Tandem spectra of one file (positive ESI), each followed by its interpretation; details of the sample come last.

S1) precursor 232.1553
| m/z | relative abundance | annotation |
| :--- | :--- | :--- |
| 85.0288 | 27 | C4H5O2+ loss of C7H17NO2 |
| 86.0323 | 2 |  |
| 118.0860 | 3 | C5H12NO2+ loss of C6H10O2 |
| 134.9735 | 2 |  |
| 160.1910 | 2 |  |
| 162.9678 | 3 |  |
| 168.9894 | 4 |  |
| 173.0810 | 11 | C8H13O4+ loss of C3H9N |
| 203.0215 | 2 |  |
| 205.0122 | 2 |  |
| 205.0544 | 3 |  |
| 208.9764 | 7 |  |
| 222.9966 | 2 |  |
| 232.1555 | 100 | C11H22NO4+ precursor |
Annotation: The ion is C11H22NO4+. Estimated probability 0.99. Eluted at 0.4 min.

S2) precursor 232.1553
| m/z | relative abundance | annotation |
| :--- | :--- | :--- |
| 80.0850 | 1 |  |
| 84.0464 | 1 |  |
| 85.0288 | 24 | C4H5O2+ loss of C7H17NO2 |
| 86.0336 | 1 |  |
| 134.0062 | 1 |  |
| 144.1023 | 4 | C7H14NO2+ loss of C4H8O2 |
| 173.0159 | 1 |  |
| 173.0818 | 8 | C8H13O4+ loss of C3H9N |
| 174.0878 | 1 |  |
| 203.0213 | 1 |  |
| 211.0355 | 1 |  |
| 215.0437 | 1 |  |
| 221.0368 | 1 |  |
| 232.1550 | 100 | C11H22NO4+ precursor |
Annotation: [M+H]+ of CAR 4:0, C11H21NO4; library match, given at the level the spectrum supports. The spectrum gives chain length, not branching or attachment site. Compound class: acylcarnitine. Eluted at 1.6 min.

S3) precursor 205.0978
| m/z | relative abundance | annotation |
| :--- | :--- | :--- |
| 115.0531 | 4 |  |
| 118.0668 | 9 |  |
| 141.0555 | 3 |  |
| 144.0812 | 7 | C10H10N+ loss of CH3NO2 |
| 146.0602 | 60 | C9H8NO+ loss of C2H5NO |
| 146.1761 | 4 |  |
| 147.0585 | 2 |  |
| 150.9864 | 2 |  |
| 155.0621 | 3 |  |
| 159.0941 | 8 |  |
| 170.0602 | 11 | C11H8NO+ loss of H2O + NH3 |
| 188.0713 | 100 | C11H10NO2+ loss of NH3 |
| 189.0753 | 15 |  |
| 205.0979 | 35 | C11H13N2O2+ precursor |
Annotation: Neutral formula C11H12N2O2 ([M+H]+); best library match Tryptophan, SMILES NC(Cc1c[nH]c2ccccc12)C(=O)O. Alternative with the same formula: O=C(O)CNCc1c[nH]c2ccccc12. (Indoles and derivatives). Eluted at 1.9 min.

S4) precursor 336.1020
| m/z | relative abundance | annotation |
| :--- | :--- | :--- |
| 134.0608 | 6 | C8H8NO+ |
| 143.0305 | 14 |  |
| 148.0764 | 43 | C9H10NO+ loss of C6H8N2O3S |
| 149.0812 | 6 |  |
| 160.0746 | 9 |  |
| 174.0801 | 17 | C10H10N2O+• |
| 183.0679 | 6 |  |
| 185.0714 | 7 | C11H9N2O+ loss of C4H9NO3S |
| 189.0336 | 55 |  |
| 190.0344 | 34 |  |
| 191.0384 | 6 |  |
| 192.0507 | 6 |  |
| 203.0512 | 8 | C10H9N3S+• |
| 336.1021 | 100 | C15H18N3O4S+ precursor |
Annotation: C15H18N3O4S+; most likely C15H17N3O4S as [M+H]+. No structure assigned. Class: Carboxylic acids and derivatives. Estimated probability 0.90. Eluted at 3.1 min.
Chance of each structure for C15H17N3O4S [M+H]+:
  0.23 O=C(O)CNC(=O)C1CSC(Cc2c[nH]c3ccc(O)cc23)N1 (in silico)
  0.77 something else

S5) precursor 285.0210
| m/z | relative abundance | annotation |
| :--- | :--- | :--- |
| 92.0511 | 10 |  |
| 108.0451 | 20 | C6H6NO+ loss of C4H4ClN3OS |
| 130.0167 | 3 | C4H5ClN3+ loss of C6H5NO2S |
| 132.0116 | 2 |  |
| 156.0122 | 100 | C6H6NO2S+ loss of C4H4ClN3 |
| 157.0166 | 5 |  |
| 285.0219 | 94 | C10H10ClN4O2S+ precursor |
Annotation: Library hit: Sulfachloropyridazine; C10H9ClN4O2S; [M+H]+; c1(Cl)ccc(NS(=O)(=O)c2ccc(N)cc2)nn1. Could also be Sulfaclozine (Nc1ccc(S(=O)(=O)Nc2cncc(Cl)n2)cc1). Belongs to Benzene and substituted derivatives. Eluted at 3.7 min.

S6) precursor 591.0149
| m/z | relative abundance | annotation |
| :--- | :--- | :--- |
| 129.1060 | 4 |  |
| 156.0125 | 5 | C6H6NO2S+ |
| 228.9679 | 2 |  |
| 261.1453 | 3 |  |
| 285.0226 | 7 |  |
| 286.0240 | 3 |  |
| 287.0253 | 3 |  |
| 306.9325 | 3 |  |
| 307.0022 | 100 |  |
| 308.0054 | 17 |  |
| 309.0010 | 25 |  |
| 376.9988 | 5 |  |
| 409.7108 | 3 |  |
| 446.9899 | 3 |  |
Annotation: The ion is C20H18Cl2N8NaO4S2+. Class: Benzene and substituted derivatives. Estimated probability 0.97. Eluted at 3.8 min.

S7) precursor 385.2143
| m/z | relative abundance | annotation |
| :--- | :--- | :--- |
| 86.0997 | 3 |  |
| 121.0654 | 16 | C8H9O+ |
| 125.9366 | 3 |  |
| 149.0610 | 8 | C9H9O2+ |
| 150.0051 | 3 |  |
| 219.1581 | 3 |  |
| 220.1349 | 69 | C13H18NO2+ loss of C9H11NO2 |
| 221.1375 | 8 |  |
| 237.1601 | 38 | C13H21N2O2+ loss of C9H8O2 |
| 238.1683 | 10 | C13H22N2O2+• |
| 239.1708 | 3 |  |
| 367.1910 | 3 |  |
| 377.1861 | 4 |  |
| 385.2130 | 100 | C22H29N2O4+ precursor |
Annotation: The ion is C22H29N2O4+. Estimated probability 0.99. Eluted at 4.6 min.

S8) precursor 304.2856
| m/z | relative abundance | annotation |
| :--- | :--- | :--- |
| 85.0987 | 1 |  |
| 113.0643 | 1 |  |
| 118.0864 | 1 | C5H12NO2+ loss of C12H26O |
| 122.0821 | 12 | C4H12NO3+ loss of C13H26 |
| 210.8159 | 1 |  |
| 256.2632 | 2 |  |
| 257.2763 | 1 |  |
| 286.2762 | 1 | C17H36NO2+ loss of H2O |
| 304.2857 | 100 | C17H38NO3+ precursor |
Annotation: The ion is C17H38NO3+. Class: Organonitrogen compounds. Estimated probability 0.91. Eluted at 6.9 min.
Chance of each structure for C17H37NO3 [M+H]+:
  0.48 N,N-bis(2-hydroxyethyl)tridecan-1-amine oxide, CCCCCCCCCCCCC[N+]([O-])(CCO)CCO
  0.52 something else

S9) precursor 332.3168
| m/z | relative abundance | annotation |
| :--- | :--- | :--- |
| 88.0766 | 2 | C4H10NO+ |
| 149.0619 | 1 |  |
| 150.1144 | 3 |  |
| 150.1366 | 1 |  |
| 179.1452 | 1 |  |
| 189.1149 | 2 |  |
| 270.2457 | 1 | C16H32NO2+ loss of C3H10O |
| 270.2815 | 25 | C17H36NO+ loss of C2H6O2 |
| 271.2863 | 3 |  |
| 272.3016 | 1 |  |
| 290.1520 | 1 |  |
| 310.1784 | 1 |  |
| 314.3116 | 4 |  |
| 332.3175 | 100 | C19H42NO3+ precursor |
Annotation: The ion is C19H42NO3+. Estimated probability 0.93. Eluted at 7.0 min.

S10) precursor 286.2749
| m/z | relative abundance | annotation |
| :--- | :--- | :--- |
| 100.0770 | 4 | C5H10NO+ loss of C12H26O |
| 268.2646 | 75 | C17H34NO+ loss of H2O |
| 269.2686 | 13 |  |
| 270.2775 | 2 |  |
| 286.2750 | 100 | C17H36NO2+ precursor |
Annotation: C17H36NO2+; most likely C17H35NO2 as [M+H]+. No structure assigned. Estimated probability 0.91. Eluted at 7.1 min.

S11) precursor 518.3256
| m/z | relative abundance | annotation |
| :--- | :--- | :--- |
| 123.0553 | 12 |  |
| 125.0014 | 6 | C2H6O4P+ |
| 184.0742 | 100 | C5H15NO4P+ |
| 185.0768 | 7 |  |
| 335.2640 | 4 |  |
| 357.2850 | 8 |  |
| 413.2361 | 8 |  |
| 414.2363 | 4 |  |
| 431.2507 | 11 |  |
| 432.2542 | 4 |  |
| 449.2568 | 19 |  |
| 467.2666 | 17 |  |
| 477.2628 | 4 |  |
| 518.3261 | 41 | C26H49NO7P+ precursor |
Annotation: Level 3: LPC 18:3 | C26H48NO7P | [M+H]+. The chain is known only by its carbons and double bonds. Eluted at 7.5 min.

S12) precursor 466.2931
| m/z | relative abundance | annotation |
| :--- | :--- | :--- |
| 105.1138 | 11 |  |
| 135.1160 | 9 |  |
| 140.0703 | 8 |  |
| 184.0797 | 7 |  |
| 294.2774 | 11 |  |
| 325.2763 | 100 | C20H37O3+ loss of C2H8NO4P |
| 326.2313 | 8 |  |
| 326.2789 | 19 |  |
| 405.2413 | 22 | C20H38O6P+ loss of C2H7NO |
| 414.1226 | 8 |  |
| 448.2780 | 17 |  |
| 449.2809 | 11 |  |
| 464.3063 | 13 |  |
| 466.2919 | 69 | C22H45NO7P+ precursor |
Annotation: Fragments are those of a lysophosphatidylethanolamine. Mass fits LPE 17:1, C22H44NO7P, as [M+H]+. Double-bond position and branching are not determined. Eluted at 8.0 min.

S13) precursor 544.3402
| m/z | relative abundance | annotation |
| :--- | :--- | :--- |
| 86.0970 | 7 | C5H12N+ |
| 104.1076 | 31 | C5H14NO+ |
| 105.1088 | 2 |  |
| 125.0001 | 14 | C2H6O4P+ |
| 184.0741 | 96 | C5H15NO4P+ |
| 185.0781 | 7 |  |
| 258.1132 | 2 |  |
| 337.2642 | 2 |  |
| 483.2480 | 12 |  |
| 484.2514 | 3 |  |
| 498.4960 | 2 |  |
| 526.3289 | 3 |  |
| 542.3214 | 20 |  |
| 544.3412 | 100 | C28H51NO7P+ precursor |
Annotation: Level 3: LPC 20:4 | C28H50NO7P | [M+H]+. The chain is known only by its carbons and double bonds. Eluted at 8.0 min.

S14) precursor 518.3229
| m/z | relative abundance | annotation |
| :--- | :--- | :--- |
| 86.0967 | 8 | C5H12N+ |
| 104.1078 | 14 | C5H14NO+ |
| 125.0018 | 7 |  |
| 146.9839 | 27 |  |
| 184.0746 | 65 |  |
| 185.0768 | 3 |  |
| 313.2740 | 30 | C19H37O3+ |
| 314.2750 | 5 |  |
| 459.2489 | 21 | C21H41NaO7P+ loss of C3H9N |
| 460.2519 | 3 |  |
| 515.3218 | 5 |  |
| 515.8128 | 3 |  |
| 516.3136 | 4 |  |
| 518.3226 | 100 | C24H50NNaO7P+ precursor |
Annotation: The ion is C24H50NNaO7P+. Class: Glycerophospholipids. Estimated probability 1.00. Eluted at 8.1 min.

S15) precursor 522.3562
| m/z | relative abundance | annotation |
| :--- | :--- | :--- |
| 86.0983 | 3 |  |
| 88.0400 | 3 |  |
| 104.1072 | 4 | C5H14NO+ |
| 106.0504 | 5 | C3H8NO3+ |
| 125.0005 | 7 | C2H6O4P+ |
| 173.0244 | 2 |  |
| 184.0740 | 100 | C5H15NO4P+ |
| 185.0766 | 3 |  |
| 339.2912 | 23 | C21H39O3+ loss of C5H14NO4P |
| 340.2943 | 4 |  |
| 419.2573 | 4 |  |
| 506.2861 | 4 |  |
| 520.3444 | 3 |  |
| 522.3559 | 48 | C26H53NO7P+ precursor |
Annotation: LPC 18:1, C26H52NO7P, [M+H]+; lysophosphatidylcholine by its class-specific fragments. Double-bond position and branching are not determined. Eluted at 8.4 min.

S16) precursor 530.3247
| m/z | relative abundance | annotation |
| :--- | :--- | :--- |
| 125.0005 | 4 | C2H6O4P+ |
| 133.1015 | 4 | C10H13+ |
| 184.0734 | 6 | C5H15NO4P+ |
| 315.2759 | 4 |  |
| 327.2878 | 6 |  |
| 358.3071 | 5 |  |
| 389.3061 | 38 | C25H41O3+ loss of C2H8NO4P |
| 390.3099 | 9 |  |
| 512.3177 | 15 | C27H47NO6P+ loss of H2O |
| 513.3165 | 6 |  |
| 522.3448 | 4 |  |
| 527.3736 | 15 |  |
| 528.3239 | 3 |  |
| 530.3241 | 100 | C27H49NO7P+ precursor |
Annotation: The ion is C27H49NO7P+. Class: Glycerophospholipids. Estimated probability 0.99. Eluted at 8.5 min.

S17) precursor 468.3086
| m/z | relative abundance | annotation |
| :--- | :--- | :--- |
| 155.0108 | 17 | C3H8O5P+ |
| 296.2968 | 9 | C19H38NO+ loss of C3H9O6P |
| 313.2748 | 33 | C19H37O3+ loss of C3H10NO4P |
| 314.2794 | 7 |  |
| 327.2905 | 99 | C20H39O3+ loss of C2H8NO4P |
| 328.2918 | 16 |  |
| 407.2564 | 6 | C20H40O6P+ loss of C2H7NO |
| 423.2856 | 10 |  |
| 448.3172 | 7 |  |
| 449.2681 | 8 |  |
| 450.2980 | 23 | C22H45NO6P+ loss of H2O |
| 465.3175 | 7 |  |
| 466.3295 | 44 |  |
| 468.3089 | 100 | C22H47NO7P+ precursor |
Annotation: [M+H]+ of LPE 17:0, C22H46NO7P (rule-based lipid annotation). The spectrum gives chain length, not branching or attachment site. Eluted at 8.5 min.

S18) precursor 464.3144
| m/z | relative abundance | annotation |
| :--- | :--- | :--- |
| 95.0859 | 2 |  |
| 155.0101 | 5 |  |
| 173.0230 | 2 |  |
| 198.0527 | 3 | C5H13NO5P+ |
| 292.3008 | 46 | C20H38N+ loss of C3H9O6P |
| 293.3045 | 11 |  |
| 310.3120 | 16 | C20H40NO+ loss of C3H7O5P |
| 311.3120 | 2 |  |
| 313.2745 | 4 |  |
| 327.2900 | 18 |  |
| 390.2771 | 7 | C20H41NO4P+ loss of C3H6O2 |
| 423.2828 | 3 |  |
| 446.3017 | 5 |  |
| 464.3147 | 100 | C23H47NO6P+ precursor |
Annotation: C23H46NO6P, [M+H]+: LPE O-18:2 or an isomer (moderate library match). Class: ether lysophosphatidylethanolamine. Eluted at 8.5 min.

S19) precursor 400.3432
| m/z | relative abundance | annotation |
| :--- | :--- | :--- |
| 85.0295 | 26 | C4H5O2+ |
| 85.0996 | 1 |  |
| 86.0322 | 1 |  |
| 109.1025 | 1 |  |
| 137.1339 | 1 |  |
| 144.1024 | 2 | C7H14NO2+ |
| 239.2369 | 2 |  |
| 257.2480 | 1 |  |
| 337.2085 | 1 |  |
| 339.2193 | 1 |  |
| 341.2713 | 6 | C20H37O4+ loss of C3H9N |
| 342.2785 | 1 |  |
| 400.3432 | 100 | C23H46NO4+ precursor |
Annotation: CAR 16:0, C23H45NO4, [M+H]+; acylcarnitine by its class-specific fragments. Eluted at 8.6 min.

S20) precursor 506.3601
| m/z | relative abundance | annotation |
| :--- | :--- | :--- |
| 86.0980 | 7 |  |
| 104.1076 | 37 | C5H14NO+ |
| 125.0012 | 18 | C2H6O4P+ |
| 181.0263 | 8 | C5H10O5P+ |
| 184.0746 | 68 | C5H15NO4P+ |
| 185.0754 | 5 |  |
| 195.0083 | 2 |  |
| 240.1016 | 9 | C8H19NO5P+ |
| 327.2878 | 2 |  |
| 365.3055 | 11 | C23H41O3+ loss of C3H12NO3P |
| 367.2850 | 8 |  |
| 488.3133 | 5 |  |
| 492.3477 | 3 | C25H51NO6P+ loss of CH2 |
| 506.3609 | 100 | C26H53NO6P+ precursor |
Annotation: [M+H]+ of LPC O-18:2, C26H52NO6P. Estimated probability 0.93. Eluted at 8.7 min.

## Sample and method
Sample origin: Mus musculus
Mass spectrometer: maXis
Study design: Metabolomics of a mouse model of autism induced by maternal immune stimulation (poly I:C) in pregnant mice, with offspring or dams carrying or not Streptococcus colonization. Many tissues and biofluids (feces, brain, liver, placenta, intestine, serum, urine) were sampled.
Sample: treatment: saline, Streptococcus; material: colon
Data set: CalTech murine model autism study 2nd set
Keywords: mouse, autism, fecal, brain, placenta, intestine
